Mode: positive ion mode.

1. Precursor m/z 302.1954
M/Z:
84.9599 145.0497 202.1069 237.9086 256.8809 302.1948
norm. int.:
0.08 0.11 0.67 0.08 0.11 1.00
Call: Composition C15H28NO5+; not identified further. Retention time: 0.5 min.
Peak formulas, by exact mass: 145.0497 C6H9O4+ | 202.1069 C9H16NO4+ | 302.1948 C15H28NO5+ (precursor)
Chance of each structure for C15H27NO5 [M+H]+: CC1(C)CC(O)CC(C)(C)N1CCOC(=O)CCOC=O: 15% | CC1(C)CC(O)CC(C)(C)N1CCOC(=O)CCC(=O)O: 5% | OC1C2OCCCOC(C(CNC3CCCCC3)O2)C1O: 3% | none of these: 77%

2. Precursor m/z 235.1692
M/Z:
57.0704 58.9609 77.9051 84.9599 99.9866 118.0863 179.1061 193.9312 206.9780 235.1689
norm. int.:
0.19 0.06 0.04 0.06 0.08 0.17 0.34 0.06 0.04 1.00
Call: Composition C15H23O2+; not identified further. Retention time: 0.6 min.
Peak formulas, by exact mass: 57.0704 C4H9+ | 179.1061 C11H15O2+ (loss of C4H8) | 235.1689 C15H23O2+ (precursor)

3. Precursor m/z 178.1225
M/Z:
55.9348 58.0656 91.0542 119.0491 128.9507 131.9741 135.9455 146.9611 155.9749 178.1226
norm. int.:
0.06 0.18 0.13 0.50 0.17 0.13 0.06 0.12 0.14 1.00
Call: Composition C11H16NO+; not identified further. Retention time: 1.3 min.
Peak formulas, by exact mass: 58.0656 C3H8N+ | 91.0542 C7H7+ (loss of C4H9NO) | 119.0491 C8H7O+ (loss of C3H9N) | 178.1226 C11H16NO+ (precursor)
Chance of each structure for C11H16NO [M]+: (2-formylphenyl)methyl-trimethylazanium, C[N+](C)(C)Cc1ccccc1C=O: 28% | trimethyl(phenacyl)azanium, C[N+](C)(C)CC(=O)c1ccccc1: 17% | (3-formylphenyl)methyl-trimethylazanium, C[N+](C)(C)Cc1cccc(C=O)c1: 11% | (4-formylphenyl)methyl-trimethylazanium, C[N+](C)(C)Cc1ccc(C=O)cc1: 7% | none of these: 37%

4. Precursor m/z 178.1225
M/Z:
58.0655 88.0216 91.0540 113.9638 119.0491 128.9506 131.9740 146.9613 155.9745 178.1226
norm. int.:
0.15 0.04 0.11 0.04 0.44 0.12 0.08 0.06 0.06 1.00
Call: Composition C11H16NO+; not identified further. Retention time: 1.9 min.
Peak formulas, by exact mass: 58.0655 C3H8N+ | 91.0540 C7H7+ (loss of C4H9NO) | 119.0491 C8H7O+ (loss of C3H9N) | 178.1226 C11H16NO+ (precursor)
Chance of each structure for C11H16NO [M]+: (2-formylphenyl)methyl-trimethylazanium, C[N+](C)(C)Cc1ccccc1C=O: 28% | trimethyl(phenacyl)azanium, C[N+](C)(C)CC(=O)c1ccccc1: 17% | (3-formylphenyl)methyl-trimethylazanium, C[N+](C)(C)Cc1cccc(C=O)c1: 11% | (4-formylphenyl)methyl-trimethylazanium, C[N+](C)(C)Cc1ccc(C=O)cc1: 7% | none of these: 37%

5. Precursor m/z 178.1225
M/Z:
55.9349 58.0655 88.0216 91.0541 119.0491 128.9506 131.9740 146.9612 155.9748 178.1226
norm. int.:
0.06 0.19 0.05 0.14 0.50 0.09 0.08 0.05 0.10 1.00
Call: Composition C11H16NO+; not identified further. Retention time: 2.0 min.
Peak formulas, by exact mass: 58.0655 C3H8N+ | 91.0541 C7H7+ (loss of C4H9NO) | 119.0491 C8H7O+ (loss of C3H9N) | 178.1226 C11H16NO+ (precursor)
Chance of each structure for C11H16NO [M]+: (2-formylphenyl)methyl-trimethylazanium, C[N+](C)(C)Cc1ccccc1C=O: 28% | trimethyl(phenacyl)azanium, C[N+](C)(C)CC(=O)c1ccccc1: 17% | (3-formylphenyl)methyl-trimethylazanium, C[N+](C)(C)Cc1cccc(C=O)c1: 11% | (4-formylphenyl)methyl-trimethylazanium, C[N+](C)(C)Cc1ccc(C=O)cc1: 7% | none of these: 37%

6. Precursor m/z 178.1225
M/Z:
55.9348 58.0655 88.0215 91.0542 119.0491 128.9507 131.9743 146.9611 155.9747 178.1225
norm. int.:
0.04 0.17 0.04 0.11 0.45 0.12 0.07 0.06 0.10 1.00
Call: Composition C11H16NO+; not identified further. Retention time: 2.2 min.
Peak formulas, by exact mass: 58.0655 C3H8N+ | 91.0542 C7H7+ (loss of C4H9NO) | 119.0491 C8H7O+ (loss of C3H9N) | 178.1225 C11H16NO+ (precursor)
Chance of each structure for C11H16NO [M]+: (2-formylphenyl)methyl-trimethylazanium, C[N+](C)(C)Cc1ccccc1C=O: 28% | trimethyl(phenacyl)azanium, C[N+](C)(C)CC(=O)c1ccccc1: 17% | (3-formylphenyl)methyl-trimethylazanium, C[N+](C)(C)Cc1cccc(C=O)c1: 11% | (4-formylphenyl)methyl-trimethylazanium, C[N+](C)(C)Cc1ccc(C=O)cc1: 7% | none of these: 37%

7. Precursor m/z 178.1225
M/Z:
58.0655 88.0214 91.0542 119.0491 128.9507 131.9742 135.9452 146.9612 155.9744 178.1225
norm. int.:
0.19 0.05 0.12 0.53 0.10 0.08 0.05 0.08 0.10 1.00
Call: Composition C11H16NO+; not identified further. Retention time: 2.4 min.
Peak formulas, by exact mass: 58.0655 C3H8N+ | 91.0542 C7H7+ (loss of C4H9NO) | 119.0491 C8H7O+ (loss of C3H9N) | 178.1225 C11H16NO+ (precursor)
Chance of each structure for C11H16NO [M]+: (2-formylphenyl)methyl-trimethylazanium, C[N+](C)(C)Cc1ccccc1C=O: 28% | trimethyl(phenacyl)azanium, C[N+](C)(C)CC(=O)c1ccccc1: 17% | (3-formylphenyl)methyl-trimethylazanium, C[N+](C)(C)Cc1cccc(C=O)c1: 11% | (4-formylphenyl)methyl-trimethylazanium, C[N+](C)(C)Cc1ccc(C=O)cc1: 7% | none of these: 37%

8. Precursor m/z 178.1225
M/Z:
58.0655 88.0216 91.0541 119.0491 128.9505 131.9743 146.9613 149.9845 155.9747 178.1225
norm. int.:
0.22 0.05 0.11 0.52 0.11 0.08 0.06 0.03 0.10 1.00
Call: Composition C11H16NO+; not identified further. Retention time: 2.6 min.
Peak formulas, by exact mass: 58.0655 C3H8N+ | 91.0541 C7H7+ (loss of C4H9NO) | 119.0491 C8H7O+ (loss of C3H9N) | 178.1225 C11H16NO+ (precursor)
Chance of each structure for C11H16NO [M]+: (2-formylphenyl)methyl-trimethylazanium, C[N+](C)(C)Cc1ccccc1C=O: 28% | trimethyl(phenacyl)azanium, C[N+](C)(C)CC(=O)c1ccccc1: 17% | (3-formylphenyl)methyl-trimethylazanium, C[N+](C)(C)Cc1cccc(C=O)c1: 11% | (4-formylphenyl)methyl-trimethylazanium, C[N+](C)(C)Cc1ccc(C=O)cc1: 7% | none of these: 37%

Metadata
Mass spectrometer: Q Exactive
Run type: blank
Study: SEED - Fpr1
Accession: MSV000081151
